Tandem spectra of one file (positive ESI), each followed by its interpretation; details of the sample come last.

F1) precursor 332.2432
[297.2059,0.62]
[283.1902,0.35]
[265.1796,0.40]
[251.2005,0.25] <C16H27O2+ loss of CH7NO3>
[247.1693,0.48] <C16H23O2+ loss of CH11NO3>
[237.1849,0.62] <C15H25O2+ loss of C2H9NO3>
[219.1743,0.41] <C15H23O+>
[201.1638,0.29] <C15H21+>
[191.1794,0.25] <C14H23+>
[161.1324,0.34] <C12H17+>
[151.1481,0.26] <C11H19+>
[135.1169,0.32]
[125.0962,0.25]
[123.1170,0.45]
[123.0806,0.96]
[121.1014,0.58]
[119.0857,0.28] <C9H11+>
[113.0600,0.42] <C6H9O2+>
[111.1171,0.35] <C8H15+>
[111.0807,0.27] <C7H11O+>
[109.1015,0.81] <C8H13+>
[107.0859,0.45] <C8H11+>
[101.0601,0.42] <C5H9O2+>
[97.1016,0.24] <C7H13+>
[97.0652,0.33] <C6H9O+>
[95.0860,1.00] <C7H11+>
[83.0861,0.28] <C6H11+>
[81.0705,0.50] <C6H9+>
-> C17H34NO5+; most likely C17H30O5 as [M+NH4]+. No structure assigned. It comes off at 9.4 min.

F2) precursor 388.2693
[339.2165,0.60]
[321.2057,0.46]
[311.2210,0.42]
[303.1951,0.30]
[293.2108,0.74]
[275.2005,0.48] <C18H27O2+>
[153.0910,0.25] <C9H13O2+>
[149.1325,0.47] <C11H17+>
[139.1117,0.26] <C9H15O+>
[137.0961,0.27]
[135.1169,0.31]
[127.1119,0.26] <C8H15O+>
[125.0962,0.37]
[123.1170,0.69]
[123.0807,0.52]
[121.1014,0.52]
[115.0756,0.25] <C6H11O2+>
[113.0600,0.40] <C6H9O2+>
[111.0807,0.38] <C7H11O+>
[111.0443,0.27] <C6H7O2+>
[109.1015,1.00] <C8H13+>
[109.0651,0.31] <C7H9O+>
[107.0859,0.51] <C8H11+>
[99.0445,0.26] <C5H7O2+>
[97.0652,0.49] <C6H9O+>
[95.0860,0.66] <C7H11+>
[83.0861,0.25] <C6H11+>
[81.0705,0.37] <C6H9+>
-> C20H38NO6+; most likely C20H34O6 as [M+NH4]+. No structure assigned. It comes off at 9.4 min.

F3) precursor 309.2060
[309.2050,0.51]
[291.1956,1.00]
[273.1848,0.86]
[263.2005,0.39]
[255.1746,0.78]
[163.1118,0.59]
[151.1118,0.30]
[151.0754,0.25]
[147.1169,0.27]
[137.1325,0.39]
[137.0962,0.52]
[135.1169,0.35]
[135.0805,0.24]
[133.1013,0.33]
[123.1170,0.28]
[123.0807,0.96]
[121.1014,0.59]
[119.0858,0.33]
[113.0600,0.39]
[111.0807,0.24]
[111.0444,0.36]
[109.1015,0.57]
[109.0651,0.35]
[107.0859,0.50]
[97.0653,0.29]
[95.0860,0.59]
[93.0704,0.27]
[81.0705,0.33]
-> Unknown. It comes off at 9.5 min.

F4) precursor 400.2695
[365.2329,0.21] <C21H33O5+ loss of H2O + NH3>
[333.2067,0.21] <C20H29O4+ loss of CH9NO2>
[169.0860,0.21] <C9H13O3+>
[141.0910,0.20] <C8H13O2+>
[139.1118,0.47] <C9H15O+>
[139.0754,0.39] <C8H11O2+>
[137.0962,0.28]
[135.1169,0.19]
[133.1013,0.21]
[125.0962,0.18]
[123.1170,0.26]
[123.0807,1.00]
[121.1014,0.77]
[119.0857,0.21] <C9H11+>
[115.0757,0.20] <C6H11O2+>
[113.0600,0.34] <C6H9O2+>
[111.0808,0.27] <C7H11O+>
[111.0444,0.18] <C6H7O2+>
[109.1015,0.52] <C8H13+>
[109.0651,0.40] <C7H9O+>
[107.0859,0.31] <C8H11+>
[101.0601,0.19] <C5H9O2+>
[99.0809,0.18] <C6H11O+>
[99.0445,0.40] <C5H7O2+>
[97.0653,0.67] <C6H9O+>
[95.0860,0.46] <C7H11+>
[93.0704,0.20] <C7H9+>
[81.0705,0.24] <C6H9+>
-> Ion formula C21H38NO6+; adduct and structure open. It comes off at 9.5 min.

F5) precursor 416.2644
[381.2629,0.18]
[363.2532,0.17]
[335.2578,0.25]
[153.0911,0.16] <C9H13O2+>
[139.0754,0.19] <C8H11O2+>
[137.0962,0.24]
[135.1169,0.20]
[133.1013,0.16]
[127.0755,0.36] <C7H11O2+>
[125.0963,0.25]
[123.1170,0.27]
[123.0807,0.52]
[121.1014,0.31]
[119.0857,0.18] <C9H11+>
[115.0757,0.17] <C6H11O2+>
[113.0600,1.00] <C6H9O2+>
[111.0808,0.39] <C7H11O+>
[109.1015,0.54] <C8H13+>
[109.0652,0.29] <C7H9O+>
[107.0859,0.33] <C8H11+>
[101.0601,0.32] <C5H9O2+>
[99.0809,0.22] <C6H11O+>
[99.0445,0.52] <C5H7O2+>
[97.0653,0.68] <C6H9O+>
[95.0860,0.46] <C7H11+>
[93.0704,0.20] <C7H9+>
[83.0861,0.16] <C6H11+>
[81.0705,0.28] <C6H9+>
-> C21H38NO7+; most likely C21H34O7 as [M+NH4]+. No structure assigned. It comes off at 9.5 min.

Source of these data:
Source given for the study: environmental samples
Instrument: Q Exactive
Study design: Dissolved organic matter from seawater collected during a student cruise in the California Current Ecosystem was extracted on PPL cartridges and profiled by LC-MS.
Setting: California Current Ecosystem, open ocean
Extract: solid-phase extraction, PPL cartridge
Material: seawater dissolved organic matter
Project: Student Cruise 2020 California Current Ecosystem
Tags: DOM, Ocean, CCE
